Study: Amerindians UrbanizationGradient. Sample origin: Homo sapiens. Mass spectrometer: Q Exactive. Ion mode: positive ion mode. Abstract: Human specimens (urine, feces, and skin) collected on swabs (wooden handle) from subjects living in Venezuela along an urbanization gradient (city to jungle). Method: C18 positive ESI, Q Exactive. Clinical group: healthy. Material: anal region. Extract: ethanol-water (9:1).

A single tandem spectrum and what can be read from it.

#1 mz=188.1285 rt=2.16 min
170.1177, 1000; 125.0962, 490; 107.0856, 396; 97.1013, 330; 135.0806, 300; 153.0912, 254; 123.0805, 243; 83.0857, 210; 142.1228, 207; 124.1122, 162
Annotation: C9H18NO3+; most likely C9H17NO3 as [M+H]+. No structure assigned. Estimated probability 0.86.
Fragment ions: 170.1177 C9H16NO2+; 153.0912 C9H13O2+; 142.1228 C8H16NO+; 124.1122 C8H14N+; 107.0856 C8H11+; 97.1013 C7H13+; 83.0857 C6H11+
